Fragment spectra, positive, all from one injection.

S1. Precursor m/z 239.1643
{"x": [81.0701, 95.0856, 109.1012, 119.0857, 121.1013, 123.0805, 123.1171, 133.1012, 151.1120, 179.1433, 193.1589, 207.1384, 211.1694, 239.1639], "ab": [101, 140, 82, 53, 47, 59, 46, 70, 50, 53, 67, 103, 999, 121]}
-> Composition C14H23O3+; not identified further. Retention time: 575 s.
Peak assignments: 81.0701 = C6H9+ | 95.0856 = C7H11+ | 109.1012 = C8H13+ | 119.0857 = C9H11+ | 121.1013 = C9H13+ | 123.0805 = C8H11O+ | 123.1171 = C9H15+ | 133.1012 = C10H13+ | 151.1120 = C10H15O+ loss of C4H8O2 | 179.1433 = C12H19O+ loss of C2H4O2 | 193.1589 = C13H21O+ loss of CH2O2 | 207.1384 = C13H19O2+ loss of CH4O | 211.1694 = C13H23O2+ loss of CO | 239.1639 = precursor

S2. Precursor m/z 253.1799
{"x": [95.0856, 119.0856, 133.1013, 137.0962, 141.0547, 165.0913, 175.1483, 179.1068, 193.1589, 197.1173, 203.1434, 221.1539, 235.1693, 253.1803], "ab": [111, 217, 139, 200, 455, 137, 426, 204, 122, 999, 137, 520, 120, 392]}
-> Composition C15H25O3+; not identified further. Retention time: 564 s.
Peak assignments: 95.0856 = C7H11+ | 119.0856 = C9H11+ | 133.1013 = C10H13+ | 137.0962 = C9H13O+ | 141.0547 = C7H9O3+ | 165.0913 = C10H13O2+ loss of C5H12O | 175.1483 = C13H19+ loss of C2H6O3 | 179.1068 = C11H15O2+ loss of C4H10O | 193.1589 = C13H21O+ loss of C2H4O2 | 197.1173 = C11H17O3+ loss of C4H8 | 203.1434 = C14H19O+ loss of CH6O2 | 221.1539 = C14H21O2+ loss of CH4O | 235.1693 = C15H23O2+ loss of H2O | 253.1803 = precursor

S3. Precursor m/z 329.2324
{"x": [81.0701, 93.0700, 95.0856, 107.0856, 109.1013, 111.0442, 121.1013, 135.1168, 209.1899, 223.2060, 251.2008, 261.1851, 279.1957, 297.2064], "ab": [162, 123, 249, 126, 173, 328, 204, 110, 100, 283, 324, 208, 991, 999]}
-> C18H33O5+; most likely C18H32O5 as [M+H]+. No structure assigned. Retention time: 573 s.
Peak assignments: 81.0701 = C6H9+ | 93.0700 = C7H9+ | 95.0856 = C7H11+ | 107.0856 = C8H11+ | 109.1013 = C8H13+ | 111.0442 = C6H7O2+ | 121.1013 = C9H13+ | 135.1168 = C10H15+ | 209.1899 = C14H25O+ | 223.2060 = C15H27O+ | 251.2008 = C16H27O2+ loss of C2H6O3 | 261.1851 = C17H25O2+ loss of CH8O3 | 279.1957 = C17H27O3+ loss of CH6O2 | 297.2064 = C17H29O4+ loss of CH4O

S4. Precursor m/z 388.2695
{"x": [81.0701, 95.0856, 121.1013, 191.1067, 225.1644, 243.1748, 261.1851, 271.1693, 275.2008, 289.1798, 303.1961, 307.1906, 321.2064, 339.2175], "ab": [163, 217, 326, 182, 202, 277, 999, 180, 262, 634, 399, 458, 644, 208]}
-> Composition C20H38NO6+; not identified further. Retention time: 566 s.
Peak assignments: 81.0701 = C6H9+ | 95.0856 = C7H11+ | 121.1013 = C9H13+ | 191.1067 = C12H15O2+ | 225.1644 = C17H21+ | 243.1748 = C17H23O+ | 261.1851 = C17H25O2+ | 271.1693 = C18H23O2+ | 275.2008 = C18H27O2+ | 289.1798 = C18H25O3+ loss of C2H13NO3 | 303.1961 = C19H27O3+ loss of CH11NO3 | 307.1906 = C18H27O4+ loss of C2H11NO2 | 321.2064 = C19H29O4+ loss of CH9NO2 | 339.2175 = C19H31O5+ loss of CH7NO

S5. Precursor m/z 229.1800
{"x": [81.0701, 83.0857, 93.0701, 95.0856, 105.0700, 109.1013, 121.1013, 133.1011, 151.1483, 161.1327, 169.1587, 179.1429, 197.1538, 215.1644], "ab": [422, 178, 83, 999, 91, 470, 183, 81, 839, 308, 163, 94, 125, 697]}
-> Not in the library, but it fragments like FA 12:1;O offset by +14.0157 = +CH2. So [M+H]+ of C13H24O3. The scaffold is a hypothesis. Retention time: 563 s.
Peak assignments: 81.0701 = C6H9+ | 83.0857 = C6H11+ | 93.0701 = C7H9+ | 95.0856 = C7H11+ | 105.0700 = C8H9+ | 109.1013 = C8H13+ | 121.1013 = C9H13+ | 133.1011 = C10H13+ loss of C3H12O3 | 151.1483 = C11H19+ loss of C2H6O3 | 161.1327 = C12H17+ loss of CH8O3 | 169.1587 = C11H21O+ loss of C2H4O2 | 179.1429 = C12H19O+ loss of CH6O2 | 197.1538 = C12H21O2+ loss of CH4O

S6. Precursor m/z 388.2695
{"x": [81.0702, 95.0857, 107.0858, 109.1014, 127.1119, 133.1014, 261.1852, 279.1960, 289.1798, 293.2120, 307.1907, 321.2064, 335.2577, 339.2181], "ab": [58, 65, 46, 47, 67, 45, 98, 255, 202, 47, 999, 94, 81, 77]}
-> C20H38NO6+; most likely C20H34O6 as [M+NH4]+. No structure assigned. Retention time: 573 s.
Peak assignments: 81.0702 = C6H9+ | 95.0857 = C7H11+ | 107.0858 = C8H11+ | 109.1014 = C8H13+ | 127.1119 = C8H15O+ | 133.1014 = C10H13+ | 261.1852 = C17H25O2+ | 279.1960 = C17H27O3+ | 289.1798 = C18H25O3+ loss of C2H13NO3 | 293.2120 = C18H29O3+ loss of C2H9NO3 | 307.1907 = C18H27O4+ loss of C2H11NO2 | 321.2064 = C19H29O4+ loss of CH9NO2

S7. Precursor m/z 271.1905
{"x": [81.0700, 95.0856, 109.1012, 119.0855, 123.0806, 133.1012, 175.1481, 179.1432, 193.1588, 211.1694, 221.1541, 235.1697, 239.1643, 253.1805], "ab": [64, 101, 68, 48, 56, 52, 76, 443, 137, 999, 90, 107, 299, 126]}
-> C15H27O4+; most likely C15H26O4 as [M+H]+. No structure assigned. Retention time: 575 s.
Peak assignments: 81.0700 = C6H9+ | 95.0856 = C7H11+ | 109.1012 = C8H13+ | 119.0855 = C9H11+ | 123.0806 = C8H11O+ | 133.1012 = C10H13+ | 175.1481 = C13H19+ loss of C2H8O4 | 179.1432 = C12H19O+ loss of C3H8O3 | 193.1588 = C13H21O+ loss of C2H6O3 | 211.1694 = C13H23O2+ loss of C2H4O2 | 221.1541 = C14H21O2+ loss of CH6O2 | 235.1697 = C15H23O2+ loss of 2 H2O | 239.1643 = C14H23O3+ loss of CH4O | 253.1805 = C15H25O3+ loss of H2O

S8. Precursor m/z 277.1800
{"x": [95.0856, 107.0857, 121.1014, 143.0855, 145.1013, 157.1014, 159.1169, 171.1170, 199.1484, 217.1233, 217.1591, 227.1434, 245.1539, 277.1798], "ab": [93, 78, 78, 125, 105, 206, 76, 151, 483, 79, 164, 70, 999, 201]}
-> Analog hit: 12,15-dihydroxy-7-methyl-8-oxabicyclo[11.3.0]hexadeca-2,10-dien-9-one | CC1CCCC=CC2CC(O)CC2C(O)C=CC(=O)O1 | [M+H-H2O]+ | delta +14.0157 | +CH2. Ion formula C17H25O3+. Probably one more CH2 (methylated form or homolog); the site is not known. The formula is firmer than the structure. Retention time: 576 s.
Peak assignments: 95.0856 = C7H11+ | 107.0857 = C8H11+ | 121.1014 = C9H13+ | 143.0855 = C11H11+ | 145.1013 = C11H13+ | 157.1014 = C12H13+ | 159.1169 = C12H15+ | 171.1170 = C13H15+ | 199.1484 = C15H19+ loss of C2H6O3 | 217.1591 = C15H21O+ loss of C2H4O2 | 227.1434 = C16H19O+ loss of CH6O2 | 245.1539 = C16H21O2+ loss of CH4O | 277.1798 = precursor

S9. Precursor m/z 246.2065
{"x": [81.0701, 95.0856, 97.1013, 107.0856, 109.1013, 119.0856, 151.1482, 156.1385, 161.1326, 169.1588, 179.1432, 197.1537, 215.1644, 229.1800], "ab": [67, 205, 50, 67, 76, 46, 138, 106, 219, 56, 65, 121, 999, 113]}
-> Composition C13H28NO3+; not identified further. Retention time: 567 s.
Peak assignments: 81.0701 = C6H9+ | 95.0856 = C7H11+ | 97.1013 = C7H13+ | 107.0856 = C8H11+ | 109.1013 = C8H13+ | 119.0856 = C9H11+ | 151.1482 = C11H19+ loss of C2H9NO3 | 156.1385 = C9H18NO+ loss of C4H10O2 | 161.1326 = C12H17+ loss of CH11NO3 | 169.1588 = C11H21O+ loss of C2H7NO2 | 179.1432 = C12H19O+ loss of CH9NO2 | 197.1537 = C12H21O2+ loss of CH7NO | 215.1644 = C12H23O3+ loss of CH5N | 229.1800 = C13H25O3+ loss of NH3

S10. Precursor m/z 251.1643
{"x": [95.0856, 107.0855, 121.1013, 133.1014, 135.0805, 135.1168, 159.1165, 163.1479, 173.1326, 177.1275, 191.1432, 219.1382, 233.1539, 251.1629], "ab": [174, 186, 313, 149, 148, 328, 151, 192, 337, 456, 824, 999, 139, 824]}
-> Unknown. Retention time: 568 s.

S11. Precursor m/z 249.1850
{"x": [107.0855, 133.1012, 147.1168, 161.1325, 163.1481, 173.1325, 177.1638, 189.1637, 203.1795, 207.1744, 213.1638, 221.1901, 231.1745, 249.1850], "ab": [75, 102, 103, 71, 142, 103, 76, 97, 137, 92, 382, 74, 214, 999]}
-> Composition C16H25O2+; not identified further. Retention time: 563 s.
Peak assignments: 107.0855 = C8H11+ | 133.1012 = C10H13+ | 147.1168 = C11H15+ | 161.1325 = C12H17+ loss of C4H8O2 | 163.1481 = C12H19+ loss of C4H6O2 | 173.1325 = C13H17+ loss of C3H8O2 | 177.1638 = C13H21+ loss of C3H4O2 | 189.1637 = C14H21+ loss of C2H4O2 | 203.1795 = C15H23+ loss of CH2O2 | 207.1744 = C14H23O+ loss of C2H2O | 213.1638 = C16H21+ loss of 2 H2O | 221.1901 = C15H25O+ loss of CO | 231.1745 = C16H23O+ loss of H2O | 249.1850 = precursor

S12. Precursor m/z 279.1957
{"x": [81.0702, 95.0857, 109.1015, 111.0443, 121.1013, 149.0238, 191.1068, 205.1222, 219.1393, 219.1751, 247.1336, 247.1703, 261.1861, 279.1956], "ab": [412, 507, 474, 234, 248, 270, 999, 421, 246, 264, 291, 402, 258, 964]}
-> Composition C17H27O3+; not identified further. Retention time: 574 s.
Peak assignments: 81.0702 = C6H9+ | 95.0857 = C7H11+ | 109.1015 = C8H13+ | 111.0443 = C6H7O2+ | 121.1013 = C9H13+ | 191.1068 = C12H15O2+ loss of C5H12O | 205.1222 = C13H17O2+ loss of C4H10O | 219.1751 = C15H23O+ loss of C2H4O2 | 247.1703 = C16H23O2+ loss of CH4O | 261.1861 = C17H25O2+ loss of H2O | 279.1956 = precursor

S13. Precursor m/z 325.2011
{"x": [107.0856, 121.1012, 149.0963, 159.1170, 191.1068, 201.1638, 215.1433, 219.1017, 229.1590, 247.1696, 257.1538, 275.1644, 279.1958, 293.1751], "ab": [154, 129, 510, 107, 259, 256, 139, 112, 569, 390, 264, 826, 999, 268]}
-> Composition C18H29O5+; not identified further. Retention time: 570 s.
Peak assignments: 107.0856 = C8H11+ | 121.1012 = C9H13+ | 149.0963 = C10H13O+ | 159.1170 = C12H15+ | 191.1068 = C12H15O2+ | 201.1638 = C15H21+ | 215.1433 = C15H19O+ | 229.1590 = C16H21O+ loss of C2H8O4 | 247.1696 = C16H23O2+ loss of C2H6O3 | 257.1538 = C17H21O2+ loss of CH8O3 | 275.1644 = C17H23O3+ loss of CH6O2 | 279.1958 = C17H27O3+ loss of CH2O2 | 293.1751 = C17H25O4+ loss of CH4O

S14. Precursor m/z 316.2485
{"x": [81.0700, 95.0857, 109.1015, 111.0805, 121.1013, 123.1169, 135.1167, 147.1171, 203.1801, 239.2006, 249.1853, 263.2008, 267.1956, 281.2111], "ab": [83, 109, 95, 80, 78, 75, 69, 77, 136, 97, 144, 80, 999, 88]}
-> Composition C17H34NO4+; not identified further. Retention time: 566 s.
Peak assignments: 81.0700 = C6H9+ | 95.0857 = C7H11+ | 109.1015 = C8H13+ | 111.0805 = C7H11O+ | 121.1013 = C9H13+ | 123.1169 = C9H15+ | 135.1167 = C10H15+ | 147.1171 = C11H15+ | 203.1801 = C15H23+ | 239.2006 = C15H27O2+ loss of C2H7NO2 | 249.1853 = C16H25O2+ loss of CH9NO2 | 263.2008 = C17H27O2+ loss of 2 H2O + NH3 | 267.1956 = C16H27O3+ loss of CH7NO | 281.2111 = C17H29O3+ loss of H2O + NH3

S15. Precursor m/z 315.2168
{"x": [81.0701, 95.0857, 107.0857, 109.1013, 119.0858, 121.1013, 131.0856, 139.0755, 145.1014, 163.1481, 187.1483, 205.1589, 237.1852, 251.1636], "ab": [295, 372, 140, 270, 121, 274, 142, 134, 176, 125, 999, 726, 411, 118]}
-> C17H31O5+; most likely C17H30O5 as [M+H]+. No structure assigned. Retention time: 571 s.
Peak assignments: 81.0701 = C6H9+ | 95.0857 = C7H11+ | 107.0857 = C8H11+ | 109.1013 = C8H13+ | 119.0858 = C9H11+ | 121.1013 = C9H13+ | 131.0856 = C10H11+ | 139.0755 = C8H11O2+ | 145.1014 = C11H13+ | 163.1481 = C12H19+ | 187.1483 = C14H19+ | 205.1589 = C14H21O+ | 237.1852 = C15H25O2+ loss of C2H6O3 | 251.1636 = C15H23O3+ loss of C2H8O2

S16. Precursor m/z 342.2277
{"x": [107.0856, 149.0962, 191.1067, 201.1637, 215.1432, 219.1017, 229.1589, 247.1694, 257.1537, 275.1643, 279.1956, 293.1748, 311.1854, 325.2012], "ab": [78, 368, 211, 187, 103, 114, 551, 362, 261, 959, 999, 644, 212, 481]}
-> C18H32NO5+; most likely C18H28O5 as [M+NH4]+. No structure assigned. Retention time: 570 s.
Peak assignments: 107.0856 = C8H11+ | 149.0962 = C10H13O+ | 201.1637 = C15H21+ | 215.1432 = C15H19O+ | 229.1589 = C16H21O+ | 247.1694 = C16H23O2+ loss of C2H9NO3 | 257.1537 = C17H21O2+ loss of CH11NO3 | 275.1643 = C17H23O3+ loss of CH9NO2 | 279.1956 = C17H27O3+ loss of CH5NO2 | 293.1748 = C17H25O4+ loss of CH7NO | 311.1854 = C17H27O5+ loss of CH5N | 325.2012 = C18H29O5+ loss of NH3

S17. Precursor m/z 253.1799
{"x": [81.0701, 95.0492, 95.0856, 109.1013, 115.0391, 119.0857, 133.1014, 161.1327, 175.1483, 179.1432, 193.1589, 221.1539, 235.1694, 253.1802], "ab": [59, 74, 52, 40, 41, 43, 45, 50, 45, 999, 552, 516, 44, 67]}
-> Composition C15H25O3+; not identified further. Retention time: 574 s.
Peak assignments: 81.0701 = C6H9+ | 95.0492 = C6H7O+ | 95.0856 = C7H11+ | 115.0391 = C5H7O3+ | 119.0857 = C9H11+ | 133.1014 = C10H13+ | 161.1327 = C12H17+ loss of C3H8O3 | 175.1483 = C13H19+ loss of C2H6O3 | 179.1432 = C12H19O+ loss of C3H6O2 | 193.1589 = C13H21O+ loss of C2H4O2 | 221.1539 = C14H21O2+ loss of CH4O | 235.1694 = C15H23O2+ loss of H2O | 253.1802 = precursor

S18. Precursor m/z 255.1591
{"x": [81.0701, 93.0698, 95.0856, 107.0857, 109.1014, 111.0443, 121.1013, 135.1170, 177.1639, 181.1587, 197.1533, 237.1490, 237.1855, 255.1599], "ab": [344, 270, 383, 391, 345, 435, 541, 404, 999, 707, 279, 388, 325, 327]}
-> Composition C14H23O4+; not identified further. Retention time: 572 s.
Peak assignments: 81.0701 = C6H9+ | 93.0698 = C7H9+ | 95.0856 = C7H11+ | 107.0857 = C8H11+ | 109.1014 = C8H13+ | 111.0443 = C6H7O2+ | 121.1013 = C9H13+ | 135.1170 = C10H15+ | 177.1639 = C13H21+ loss of CH2O4 | 181.1587 = C12H21O+ loss of C2H2O3 | 197.1533 = C12H21O2+ loss of C2H2O2 | 237.1490 = C14H21O3+ loss of H2O | 255.1599 = precursor

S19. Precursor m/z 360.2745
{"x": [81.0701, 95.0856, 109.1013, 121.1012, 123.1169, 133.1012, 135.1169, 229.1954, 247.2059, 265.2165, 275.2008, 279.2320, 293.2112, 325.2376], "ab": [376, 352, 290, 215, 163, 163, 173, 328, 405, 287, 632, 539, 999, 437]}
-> Composition C19H38NO5+; not identified further. Retention time: 572 s.
Peak assignments: 81.0701 = C6H9+ | 95.0856 = C7H11+ | 109.1013 = C8H13+ | 121.1012 = C9H13+ | 123.1169 = C9H15+ | 133.1012 = C10H13+ | 135.1169 = C10H15+ | 229.1954 = C17H25+ | 247.2059 = C17H27O+ | 265.2165 = C17H29O2+ loss of C2H9NO3 | 275.2008 = C18H27O2+ loss of CH11NO3 | 279.2320 = C18H31O2+ loss of CH7NO3 | 293.2112 = C18H29O3+ loss of CH9NO2 | 325.2376 = C19H33O4+ loss of H2O + NH3

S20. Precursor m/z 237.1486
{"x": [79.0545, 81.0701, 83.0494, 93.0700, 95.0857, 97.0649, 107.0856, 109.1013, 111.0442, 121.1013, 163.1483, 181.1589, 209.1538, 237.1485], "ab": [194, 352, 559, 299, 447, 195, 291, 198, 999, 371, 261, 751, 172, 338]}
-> Composition C14H21O3+; not identified further. Retention time: 572 s.
Peak assignments: 79.0545 = C6H7+ | 81.0701 = C6H9+ | 83.0494 = C5H7O+ | 93.0700 = C7H9+ | 95.0857 = C7H11+ | 97.0649 = C6H9O+ | 107.0856 = C8H11+ | 109.1013 = C8H13+ | 111.0442 = C6H7O2+ | 121.1013 = C9H13+ | 163.1483 = C12H19+ loss of C2H2O3 | 181.1589 = C12H21O+ loss of C2O2 | 209.1538 = C13H21O2+ loss of CO | 237.1485 = precursor

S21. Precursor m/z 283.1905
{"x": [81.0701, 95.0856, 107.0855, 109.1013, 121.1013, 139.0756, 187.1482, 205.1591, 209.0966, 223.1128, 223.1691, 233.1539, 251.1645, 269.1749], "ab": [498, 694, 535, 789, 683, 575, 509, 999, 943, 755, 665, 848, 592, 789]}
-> Composition C16H27O4+; not identified further. Retention time: 570 s.
Peak assignments: 81.0701 = C6H9+ | 95.0856 = C7H11+ | 107.0855 = C8H11+ | 109.1013 = C8H13+ | 121.1013 = C9H13+ | 139.0756 = C8H11O2+ | 187.1482 = C14H19+ loss of C2H8O4 | 205.1591 = C14H21O+ loss of C2H6O3 | 223.1691 = C14H23O2+ loss of C2H4O2 | 233.1539 = C15H21O2+ loss of CH6O2 | 251.1645 = C15H23O3+ loss of CH4O | 269.1749 = C15H25O4+ loss of CH2

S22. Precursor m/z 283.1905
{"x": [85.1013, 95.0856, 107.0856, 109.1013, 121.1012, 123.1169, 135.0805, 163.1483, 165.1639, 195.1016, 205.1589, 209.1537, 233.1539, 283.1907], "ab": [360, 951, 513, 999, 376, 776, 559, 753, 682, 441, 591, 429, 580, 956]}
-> Composition C16H27O4+; not identified further. Retention time: 576 s.
Peak assignments: 85.1013 = C6H13+ | 95.0856 = C7H11+ | 107.0856 = C8H11+ | 109.1013 = C8H13+ | 121.1012 = C9H13+ | 123.1169 = C9H15+ | 135.0805 = C9H11O+ | 163.1483 = C12H19+ | 165.1639 = C12H21+ | 195.1016 = C11H15O3+ loss of C5H12O | 205.1589 = C14H21O+ loss of C2H6O3 | 209.1537 = C13H21O2+ loss of C3H6O2 | 233.1539 = C15H21O2+ loss of CH6O2 | 283.1907 = precursor

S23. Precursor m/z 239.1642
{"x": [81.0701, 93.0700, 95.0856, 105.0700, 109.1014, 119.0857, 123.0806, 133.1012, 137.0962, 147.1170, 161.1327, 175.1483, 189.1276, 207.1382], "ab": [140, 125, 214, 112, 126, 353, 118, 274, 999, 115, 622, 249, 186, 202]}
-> Composition C14H23O3+; not identified further. Retention time: 567 s.
Peak assignments: 81.0701 = C6H9+ | 93.0700 = C7H9+ | 95.0856 = C7H11+ | 105.0700 = C8H9+ | 109.1014 = C8H13+ | 119.0857 = C9H11+ | 123.0806 = C8H11O+ | 133.1012 = C10H13+ | 137.0962 = C9H13O+ | 147.1170 = C11H15+ loss of C3H8O3 | 161.1327 = C12H17+ loss of C2H6O3 | 175.1483 = C13H19+ loss of CH2O2 + H2O | 189.1276 = C13H17O+ loss of CH6O2 | 207.1382 = C13H19O2+ loss of CH4O

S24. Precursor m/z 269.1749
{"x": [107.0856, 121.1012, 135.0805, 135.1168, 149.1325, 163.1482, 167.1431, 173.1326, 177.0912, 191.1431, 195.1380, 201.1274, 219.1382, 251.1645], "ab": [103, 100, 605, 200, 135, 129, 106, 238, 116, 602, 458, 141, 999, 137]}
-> Composition C15H25O4+; not identified further. Retention time: 568 s.
Peak assignments: 107.0856 = C8H11+ | 121.1012 = C9H13+ | 135.0805 = C9H11O+ | 135.1168 = C10H15+ | 149.1325 = C11H17+ | 163.1482 = C12H19+ | 167.1431 = C11H19O+ | 173.1326 = C13H17+ loss of C2H8O4 | 191.1431 = C13H19O+ loss of C2H6O3 | 195.1380 = C12H19O2+ loss of C3H6O2 | 201.1274 = C14H17O+ loss of CH8O3 | 219.1382 = C14H19O2+ loss of CH6O2 | 251.1645 = C15H23O3+ loss of H2O

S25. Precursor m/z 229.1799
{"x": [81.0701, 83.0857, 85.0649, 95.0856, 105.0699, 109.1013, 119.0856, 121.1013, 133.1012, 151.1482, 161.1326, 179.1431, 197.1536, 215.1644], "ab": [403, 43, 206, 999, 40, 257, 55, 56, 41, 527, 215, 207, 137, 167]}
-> C13H25O3+; most likely C13H24O3 as [M+H]+. No structure assigned. Retention time: 569 s.
Peak assignments: 81.0701 = C6H9+ | 83.0857 = C6H11+ | 85.0649 = C5H9O+ | 95.0856 = C7H11+ | 109.1013 = C8H13+ | 119.0856 = C9H11+ | 121.1013 = C9H13+ | 133.1012 = C10H13+ loss of C3H12O3 | 151.1482 = C11H19+ loss of C2H6O3 | 161.1326 = C12H17+ loss of CH8O3 | 179.1431 = C12H19O+ loss of CH6O2 | 197.1536 = C12H21O2+ loss of CH4O | 215.1644 = C12H23O3+ loss of CH2

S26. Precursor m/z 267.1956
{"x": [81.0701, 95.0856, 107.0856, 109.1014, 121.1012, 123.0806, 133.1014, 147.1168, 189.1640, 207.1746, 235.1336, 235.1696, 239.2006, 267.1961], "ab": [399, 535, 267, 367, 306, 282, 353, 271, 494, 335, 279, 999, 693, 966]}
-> Composition C16H27O3+; not identified further. Retention time: 574 s.
Peak assignments: 81.0701 = C6H9+ | 95.0856 = C7H11+ | 107.0856 = C8H11+ | 109.1014 = C8H13+ | 121.1012 = C9H13+ | 123.0806 = C8H11O+ | 133.1014 = C10H13+ | 147.1168 = C11H15+ | 189.1640 = C14H21+ loss of C2H6O3 | 207.1746 = C14H23O+ loss of C2H4O2 | 235.1696 = C15H23O2+ loss of CH4O | 239.2006 = C15H27O2+ loss of CO | 267.1961 = precursor

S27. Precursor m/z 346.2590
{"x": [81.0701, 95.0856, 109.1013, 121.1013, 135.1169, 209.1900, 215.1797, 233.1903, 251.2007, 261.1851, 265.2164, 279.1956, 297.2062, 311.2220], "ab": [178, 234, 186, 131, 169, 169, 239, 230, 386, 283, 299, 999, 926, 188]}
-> Composition C18H36NO5+; not identified further. Retention time: 564 s.
Peak assignments: 81.0701 = C6H9+ | 95.0856 = C7H11+ | 109.1013 = C8H13+ | 121.1013 = C9H13+ | 135.1169 = C10H15+ | 209.1900 = C14H25O+ | 215.1797 = C16H23+ | 233.1903 = C16H25O+ | 251.2007 = C16H27O2+ loss of C2H9NO3 | 261.1851 = C17H25O2+ loss of CH11NO3 | 265.2164 = C17H29O2+ loss of CH7NO3 | 279.1956 = C17H27O3+ loss of CH9NO2 | 297.2062 = C17H29O4+ loss of CH7NO | 311.2220 = C18H31O4+ loss of H2O + NH3

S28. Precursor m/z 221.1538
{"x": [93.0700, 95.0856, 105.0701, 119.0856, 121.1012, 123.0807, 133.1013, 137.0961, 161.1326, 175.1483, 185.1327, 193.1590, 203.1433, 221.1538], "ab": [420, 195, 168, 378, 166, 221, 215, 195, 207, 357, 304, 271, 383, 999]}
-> Composition C14H21O2+; not identified further. Retention time: 566 s.
Peak assignments: 93.0700 = C7H9+ | 95.0856 = C7H11+ | 105.0701 = C8H9+ | 119.0856 = C9H11+ | 121.1012 = C9H13+ | 123.0807 = C8H11O+ loss of C6H10O | 133.1013 = C10H13+ loss of C4H8O2 | 137.0961 = C9H13O+ loss of C5H8O | 161.1326 = C12H17+ loss of C2H4O2 | 175.1483 = C13H19+ loss of CH2O2 | 185.1327 = C14H17+ loss of 2 H2O | 193.1590 = C13H21O+ loss of CO | 203.1433 = C14H19O+ loss of H2O | 221.1538 = precursor

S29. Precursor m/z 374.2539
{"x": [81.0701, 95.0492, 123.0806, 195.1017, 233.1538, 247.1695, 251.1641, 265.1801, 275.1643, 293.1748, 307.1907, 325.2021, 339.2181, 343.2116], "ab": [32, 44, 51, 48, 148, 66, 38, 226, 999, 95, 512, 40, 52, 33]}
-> C19H36NO6+; most likely C19H32O6 as [M+NH4]+. No structure assigned. Retention time: 570 s.
Peak assignments: 95.0492 = C6H7O+ | 123.0806 = C8H11O+ | 195.1017 = C11H15O3+ | 247.1695 = C16H23O2+ | 265.1801 = C16H25O3+ | 275.1643 = C17H23O3+ loss of C2H13NO3 | 293.1748 = C17H25O4+ loss of C2H11NO2 | 307.1907 = C18H27O4+ loss of CH9NO2

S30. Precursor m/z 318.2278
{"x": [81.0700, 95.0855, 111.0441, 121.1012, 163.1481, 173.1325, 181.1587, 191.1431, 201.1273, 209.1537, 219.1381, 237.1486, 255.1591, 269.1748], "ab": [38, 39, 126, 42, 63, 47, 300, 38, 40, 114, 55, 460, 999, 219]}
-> Composition C16H32NO5+; not identified further. Retention time: 571 s.
Peak assignments: 111.0441 = C6H7O2+ | 121.1012 = C9H13+ | 163.1481 = C12H19+ | 173.1325 = C13H17+ | 181.1587 = C12H21O+ | 209.1537 = C13H21O2+ | 219.1381 = C14H19O2+ loss of C2H13NO3 | 237.1486 = C14H21O3+ loss of C2H11NO2 | 255.1591 = C14H23O4+ loss of C2H9NO | 269.1748 = C15H25O4+ loss of CH7NO

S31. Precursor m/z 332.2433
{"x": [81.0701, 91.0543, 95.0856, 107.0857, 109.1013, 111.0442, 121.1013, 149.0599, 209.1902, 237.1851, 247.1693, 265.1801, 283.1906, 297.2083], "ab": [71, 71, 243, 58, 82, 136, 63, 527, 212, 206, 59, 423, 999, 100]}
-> C17H34NO5+; most likely C17H30O5 as [M+NH4]+. No structure assigned. Retention time: 565 s.
Peak assignments: 81.0701 = C6H9+ | 91.0543 = C7H7+ | 95.0856 = C7H11+ | 107.0857 = C8H11+ | 109.1013 = C8H13+ | 111.0442 = C6H7O2+ | 121.1013 = C9H13+ | 149.0599 = C9H9O2+ | 209.1902 = C14H25O+ | 237.1851 = C15H25O2+ loss of C2H9NO3 | 247.1693 = C16H23O2+ loss of CH11NO3 | 265.1801 = C16H25O3+ loss of CH9NO2 | 283.1906 = C16H27O4+ loss of CH7NO

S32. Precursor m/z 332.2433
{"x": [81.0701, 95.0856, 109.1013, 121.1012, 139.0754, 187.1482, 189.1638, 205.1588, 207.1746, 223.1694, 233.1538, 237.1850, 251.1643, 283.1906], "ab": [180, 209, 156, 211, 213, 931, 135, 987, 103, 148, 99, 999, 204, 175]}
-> Composition C17H34NO5+; not identified further. Retention time: 570 s.
Peak assignments: 81.0701 = C6H9+ | 95.0856 = C7H11+ | 109.1013 = C8H13+ | 121.1012 = C9H13+ | 139.0754 = C8H11O2+ | 187.1482 = C14H19+ | 189.1638 = C14H21+ | 205.1588 = C14H21O+ | 207.1746 = C14H23O+ | 223.1694 = C14H23O2+ | 233.1538 = C15H21O2+ loss of C2H13NO3 | 237.1850 = C15H25O2+ loss of C2H9NO3 | 251.1643 = C15H23O3+ loss of C2H11NO2 | 283.1906 = C16H27O4+ loss of CH7NO

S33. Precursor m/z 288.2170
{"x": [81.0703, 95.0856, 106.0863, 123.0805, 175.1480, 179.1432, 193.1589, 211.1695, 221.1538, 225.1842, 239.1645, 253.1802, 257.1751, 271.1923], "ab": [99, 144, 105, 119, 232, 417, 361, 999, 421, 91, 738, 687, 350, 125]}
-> Composition C15H30NO4+; not identified further. Retention time: 575 s.
Peak assignments: 81.0703 = C6H9+ | 95.0856 = C7H11+ | 123.0805 = C8H11O+ | 175.1480 = C13H19+ | 179.1432 = C12H19O+ | 193.1589 = C13H21O+ loss of C2H9NO3 | 211.1695 = C13H23O2+ loss of C2H7NO2 | 221.1538 = C14H21O2+ loss of CH9NO2 | 225.1842 = C14H25O2+ loss of CH5NO2 | 239.1645 = C14H23O3+ loss of CH7NO | 253.1802 = C15H25O3+ loss of H2O + NH3 | 257.1751 = C14H25O4+ loss of CH5N

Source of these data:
Source given for the study: environmental samples
Preparation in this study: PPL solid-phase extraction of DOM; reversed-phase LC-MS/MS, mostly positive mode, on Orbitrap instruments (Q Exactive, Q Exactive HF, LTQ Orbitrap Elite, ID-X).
Material: algae extract 5% in marine DOM
Extract: PPL solid-phase extraction
Method: laboratory 1
Title: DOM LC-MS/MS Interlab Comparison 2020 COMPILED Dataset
